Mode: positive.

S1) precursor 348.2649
156.0769   100 "C6H10N3O2+", 86.0350   82, 130.0975   70 "C5H12N3O+", 348.2638   32 "C20H34N3O2+ precursor", 191.1794   30 "C14H23+", 95.0856   7 "C7H11+", 109.1013   6 "C8H13+", 135.1169   5 "C10H15+", 121.1013   4, 105.0697   2
Annotation: Ion formula probably C20H34N3O2+. Estimated probability 0.79. Retention 11.0 min.

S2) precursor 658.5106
89.0598   100 "C4H9O2+", 133.0859   66, 177.1126   18 "C8H17O4+", 85.1013   16 "C6H13+", 87.0442   7 "C4H7O2+", 641.4807   7, 117.0912   7 "C6H13O2+", 95.0856   7 "C7H11+", 147.1168   6 "C11H15+", 123.0803   5, 81.0702   5 "C6H9+", 149.0964   5 "C10H13O+", 109.1010   5 "C8H13+", 93.0697   4 "C7H9+", 159.1162   4 "C12H15+", 626.4586   4, 271.2625   4, 95.0494   4, 125.0962   4, 145.1012   3, 97.1013   3, 183.2106   3, 131.0699   3, 221.1359   3, 83.0859   3, 99.1170   3, 94.0640   3, 459.2787   3, 137.0963   3, 341.7389   3, 131.0857   3, 119.0848   3, 161.0957   3, 170.9008   3, 111.1165   3, 418.6935   3
Annotation: Ion C33H72NO11+, likely [M+NH4]+ of C33H68O11; structure open. Likely class: Organooxygen compounds. Estimated probability 0.74. Retention 11.1 min.
Candidates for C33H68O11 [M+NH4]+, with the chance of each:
- C13-Alcohol-10-ethoxylate, CCCCCCCCCCCCCOCCOCCOCCOCCOCCOCCOCCOCCOCCOCCO 0.22
- CCCCCCCCCCCC(C)OCCOCCOCCOCCOCCOCCOCCOCCOCCOCCO 0.20
- CC(C)CCCCCCCCCCOCCOCCOCCOCCOCCOCCOCCOCCOCCOCCO 0.05
- something else 0.53

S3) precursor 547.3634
407.2430   100 "C23H35O6+", 547.3613   37 "C32H51O7+ precursor", 107.0856   18 "C8H11+", 81.0701   14 "C6H9+", 93.0698   13 "C7H9+", 147.1166   12 "C11H15+", 109.1013   12 "C8H13+", 119.0855   11 "C9H11+", 159.1168   11 "C12H15+", 133.1016   10, 121.1004   10, 95.0490   10 "C6H7O+", 105.0700   9 "C8H9+", 95.0855   9 "C7H11+", 145.1011   9 "C11H13+", 165.1275   8 "C11H17O+", 173.0968   8 "C12H13O+", 123.0799   8, 83.0855   7 "C6H11+", 161.1332   7 "C12H17+", 151.1120   7 "C10H15O+", 135.0805   7 "C9H11O+", 125.0960   7 "C8H13O+", 167.1067   7 "C10H15O2+", 511.3837   7, 109.0647   7 "C7H9O+", 199.1487   6 "C15H19+", 175.1116   6 "C12H15O+", 221.1536   6 "C14H21O2+", 387.4130   6, 163.1122   6 "C11H15O+", 227.0723   6, 154.1885   6, 311.9952   6, 113.9756   5
Annotation: Composition C32H51O7+; not identified further. Estimated probability 0.97. Retention 11.1 min.

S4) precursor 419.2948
419.2942   100 "C29H39O2+ precursor", 263.1431   12 "C19H19O+", 83.0857   10 "C6H11+", 173.0963   10 "C12H13O+", 81.0700   9 "C6H9+", 95.0856   9 "C7H11+", 317.1916   8, 303.1742   7 "C22H23O+", 401.2838   7 "C29H37O+ (H2O lost)", 199.1116   7 "C14H15O+", 237.1263   7, 107.0853   6 "C8H11+", 387.2870   5, 213.1266   5 "C15H17O+", 109.1010   5 "C8H13+", 97.1011   4 "C7H13+", 121.1009   4, 249.1267   4 "C18H17O+", 119.0853   4 "C9H11+", 109.0647   3 "C7H9O+", 321.1849   3 "C22H25O2+ (C7H14 lost)", 187.1111   3 "C13H15O+", 135.1165   3 "C10H15+", 227.1424   3 "C16H19O+", 93.0698   3 "C7H9+", 105.0698   3 "C8H9+", 137.0957   3 "C9H13O+", 289.1588   3 "C21H21O+", 149.1319   3 "C11H17+", 159.1165   3 "C12H15+", 245.1329   3 "C19H17+", 139.1114   3 "C9H15O+", 161.0960   3 "C11H13O+", 259.1685   3 "C17H23O2+", 265.1598   2, 161.1327   2 "C12H17+"
Annotation: Ion formula probably C29H39O2+. Estimated probability 0.68. Retention 11.2 min.

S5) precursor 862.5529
167.1067   100 "C10H15O2+", 287.1853   86 "C15H27O5+", 121.1012   75, 273.1696   66 "C14H25O5+", 153.0911   64 "C9H13O2+", 185.1172   54 "C10H17O3+", 107.0855   40 "C8H11+", 83.0857   35 "C6H11+", 139.1118   34 "C9H15O+", 111.0805   34 "C7H11O+", 171.1015   26 "C9H15O3+", 93.0699   24 "C7H9+", 149.0963   23 "C10H13O+", 135.0804   22 "C9H11O+", 125.0960   9 "C8H13O+", 213.1483   8 "C12H21O3+", 269.1749   8 "C15H25O4+", 109.0648   7 "C7H9O+", 141.0907   6 "C8H13O2+", 105.0697   4 "C8H9+", 103.0388   4 "C4H7O3+", 287.1526   4, 129.0908   4, 421.2586   4, 337.2020   4, 255.1592   3, 123.0804   3, 81.0702   3, 85.0646   3, 79.0545   3, 111.0442   3, 125.0598   2, 127.0758   2, 541.3366   2, 203.1273   2, 85.0287   2
Annotation: Composition C44H80NO15+; not identified further. Estimated probability 0.93. Retention 11.4 min.

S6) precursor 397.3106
397.3106   100 "C27H41O2+ precursor", 379.3005   33 "C27H39O+ (H2O lost)", 81.0700   15 "C6H9+", 95.0855   10 "C7H11+", 109.1012   8 "C8H13+", 183.1163   7 "C14H15+", 83.0856   6 "C6H11+", 173.0959   6 "C12H13O+", 107.0858   6 "C8H11+", 159.0801   6 "C11H11O+", 121.1014   5, 135.1168   5 "C10H15+", 133.1012   5, 111.1168   4 "C8H15+", 97.1012   4 "C7H13+", 147.1176   4 "C11H15+", 191.1076   4 "C12H15O2+", 171.1170   4 "C13H15+", 105.0698   4 "C8H9+", 197.1321   4 "C15H17+", 123.1169   4 "C9H15+", 273.2221   4 "C19H29O+", 145.1013   4 "C11H13+", 159.1167   4 "C12H15+", 173.1319   4 "C13H17+", 157.1018   4 "C12H13+", 93.0699   4 "C7H9+", 131.0853   3 "C10H11+", 267.1733   3 "C19H23O+", 211.1479   3 "C16H19+", 361.2882   3 "C27H37+ (2 H2O lost)", 213.1272   3 "C15H17O+", 161.1331   3 "C12H17+", 285.1838   3, 119.0850   3 "C9H11+", 169.1018   3 "C13H13+"
Annotation: Composition C27H41O2+; not identified further. Likely class: Steroids and steroid derivatives. Estimated probability 1.00. Retention 11.5 min.

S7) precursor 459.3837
459.3840   100 "C30H51O3+ precursor", 321.2789   20 "C21H37O2+", 121.1013   17, 95.0855   8 "C7H11+", 109.1012   8 "C8H13+", 93.0699   6 "C7H9+", 97.1013   6 "C7H13+", 81.0701   5 "C6H9+", 441.3773   5, 83.0856   5 "C6H11+", 107.0855   5 "C8H11+", 301.2162   4 "C20H29O2+", 159.1170   4 "C12H15+", 423.3650   4, 173.1326   4 "C13H17+", 85.1012   3 "C6H13+", 123.1169   3 "C9H15+", 145.1010   3 "C11H13+", 119.0852   3 "C9H11+", 147.1170   3 "C11H15+", 105.0700   3 "C8H9+", 135.1168   3 "C10H15+", 175.1484   3 "C13H19+", 111.1169   2 "C8H15+", 175.1118   2 "C12H15O+", 75.0443   2 "C3H7O2+", 149.1329   2 "C11H17+", 223.1333   2 "C13H19O3+", 133.1011   2, 189.1277   2 "C13H17O+", 79.0543   2 "C6H7+", 161.0960   2 "C11H13O+", 161.1327   2 "C12H17+", 185.1332   2 "C14H17+", 177.1274   2 "C12H17O+", 171.1170   2 "C13H15+"
Annotation: Composition C30H51O3+; not identified further. Estimated probability 1.00. Retention 11.7 min.

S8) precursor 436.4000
172.1332   100 "C9H18NO2+", 75.0443   95 "C3H7O2+", 85.1011   51 "C6H13+", 140.1068   41, 149.0811   25 "C6H13O4+", 95.0854   25 "C7H11+", 167.0918   23 "C6H15O5+", 419.3747   22, 97.1011   20 "C7H13+", 131.0701   18 "C6H11O3+", 93.0546   17 "C3H9O3+", 149.0235   15, 89.0597   13, 151.0966   13 "C6H15O4+", 81.0699   12 "C6H9+", 109.1011   11 "C8H13+", 87.0440   11 "C4H7O2+", 83.0858   10 "C6H11+", 121.1012   8, 107.0853   8 "C8H11+", 119.0704   8 "C5H11O3+", 115.0754   8 "C6H11O2+", 123.0804   8, 133.0857   7, 353.7798   5, 111.1166   5 "C8H15+", 327.3258   5 "C21H43O2+", 79.0544   4 "C6H7+", 75.9907   4, 183.1684   4
Annotation: Composition C24H54NO5+; not identified further. Likely class: Glycerolipids. Estimated probability 0.99. Retention 11.9 min.

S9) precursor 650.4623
156.1020   100 "C8H14NO2+", 614.4403   54 "C37H60NO6+ (2 H2O lost)", 596.4312   50 "C37H58NO5+ (3 H2O lost)", 474.3206   46 "C28H44NO5+", 111.0804   29 "C7H11O+", 456.3101   24, 578.4201   22 "C37H56NO4+ (H8O4 lost)", 147.1166   21 "C11H15+", 175.1120   19 "C12H15O+", 135.1167   18 "C10H15+", 119.0855   16 "C9H11+", 139.0758   15 "C8H11O2+", 258.1846   15 "C17H24NO+", 179.1433   14 "C12H19O+", 241.1585   13 "C17H21O+", 142.0859   13 "C7H12NO2+", 185.1318   13 "C14H17+", 107.0856   12 "C8H11+", 109.1012   11 "C8H13+", 192.1384   11 "C12H18NO+", 121.1011   11, 438.2959   11, 95.0854   9 "C7H11+", 93.0700   8 "C7H9+", 105.0699   8 "C8H9+", 161.1322   8 "C12H17+", 203.1429   8 "C14H19O+", 123.0804   8, 145.1011   7 "C11H13+", 173.1326   7 "C13H17+", 159.1172   7 "C12H15+", 175.1479   7 "C13H19+", 81.0700   7 "C6H9+", 632.4479   7, 153.0912   6 "C9H13O2+", 213.1636   6 "C16H21+"
Annotation: Ion formula probably C37H64NO8+. Estimated probability 0.84. Retention 11.9 min.

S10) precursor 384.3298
319.2997   100 "C22H39O+ (CH7NS lost)", 95.0856   63 "C7H11+", 336.3263   59 "C22H42NO+ (CH4S lost)", 81.0701   54 "C6H9+", 109.1012   46 "C8H13+", 301.2893   43 "C22H37+ (CH9NOS lost)", 83.0856   39 "C6H11+", 97.1012   36 "C7H13+", 121.1012   24, 384.3296   23 "C23H46NOS+ precursor", 123.1167   22 "C9H15+", 135.1167   17 "C10H15+", 161.1326   16 "C12H17+", 147.1168   15 "C11H15+", 133.1011   14, 111.1167   13 "C8H15+", 93.0702   13 "C7H9+", 107.0856   13 "C8H11+", 367.3014   12, 137.1324   11 "C10H17+", 175.1481   11 "C13H19+", 128.1069   11 "C7H14NO+", 149.1325   10 "C11H17+", 173.1359   9 "C10H21S+", 114.0913   9 "C6H12NO+", 119.0853   9 "C9H11+", 163.1484   8 "C12H19+", 189.1637   8 "C14H21+", 97.0649   8 "C6H9O+", 100.0755   7 "C5H10NO+", 151.1482   7 "C11H19+", 79.0545   6 "C6H7+", 125.0961   6 "C8H13O+", 142.1228   6 "C8H16NO+", 111.0805   5 "C7H11O+", 205.1947   5 "C15H25+"
Annotation: Ion C23H46NOS+, likely [M+H]+ of C23H45NOS; structure open. Estimated probability 0.85. Retention 12.0 min.

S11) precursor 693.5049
427.3168   100 "C23H43N2O5+", 281.2114   58 "C17H29O3+", 267.1956   50 "C16H27O3+", 693.5050   48 "C39H69N2O8+ precursor", 84.0809   48 "C5H10N+", 413.3015   42 "C22H41N2O5+", 263.2007   42 "C17H27O2+", 249.1853   31 "C16H25O2+", 95.0856   30 "C7H11+", 109.1013   29 "C8H13+", 147.1129   28 "C6H15N2O2+", 123.1168   28 "C9H15+", 151.1483   22 "C11H19+", 675.4945   22 "C39H67N2O7+ (H2O lost)", 115.0754   22 "C6H11O2+", 409.3063   20 "C23H41N2O4+", 153.0912   19 "C9H13O2+", 189.1636   13 "C14H21+", 193.1223   12 "C12H17O2+", 195.1385   12 "C12H19O2+", 395.2904   12 "C22H39N2O4+", 111.1168   12 "C8H15+", 137.1327   12 "C10H17+", 130.0865   12 "C6H12NO2+", 139.0755   10 "C8H11O2+", 107.0853   10 "C8H11+", 81.0701   9 "C6H9+", 97.1010   9 "C7H13+", 207.1747   9 "C14H23O+", 181.1221   9 "C11H17O2+", 181.1586   9 "C12H21O+", 83.0857   9 "C6H11+", 119.0855   8 "C9H11+", 137.0961   8 "C9H13O+", 141.1273   8 "C9H17O+", 165.1637   8 "C12H21+"
Annotation: Ion C39H69N2O8+, likely [M+H]+ of C39H68N2O8; structure open. Estimated probability 0.71. Retention 12.0 min.

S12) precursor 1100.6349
172.0968   100 "C8H14NO3+", 144.1019   100 "C7H14NO2+", 329.2074   87, 286.1652   82, 186.1126   54 "C9H16NO3+", 172.1328   50 "C9H18NO2+", 272.1496   44, 315.1914   42 "C15H27N2O5+", 357.2005   37, 158.1176   33 "C8H16NO2+", 457.2529   31, 168.1019   29 "C9H14NO2+", 200.1278   26 "C10H18NO3+", 357.2351   23 "C13H33N4O7+", 314.1954   22 "C16H28NO5+", 311.1947   20, 343.1885   20 "C17H23N6O2+", 1055.6130   19 "C51H87N6O17+ (CH3NO lost)", 258.1336   19 "C12H20NO5+", 471.2724   16, 528.3245   16, 343.2236   16, 485.2858   15, 182.1174   15 "C10H16NO2+", 140.1068   14 "C8H14NO+", 154.1225   14 "C9H16NO+", 500.2957   14, 300.1810   13, 154.0866   12 "C8H12NO2+", 385.2336   11, 297.1818   11, 296.1852   11 "C16H26NO4+", 1100.6284   10 "C52H90N7O18+ precursor", 699.4142   10, 371.2199   10 "C19H27N6O2+", 1012.5825   9 "C48H82N7O16+ (C4H8O2 lost)"
Annotation: Ion C52H90N7O18+, likely [M+NH4]+ of C52H86N6O18; structure open. Estimated probability 0.97. Retention 12.3 min.

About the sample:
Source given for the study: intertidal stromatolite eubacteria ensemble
Instrument: Q Exactive
Setting: stromatolite barrage pool
Site: S7
Material: pool water (dissolved organic matter)
Method: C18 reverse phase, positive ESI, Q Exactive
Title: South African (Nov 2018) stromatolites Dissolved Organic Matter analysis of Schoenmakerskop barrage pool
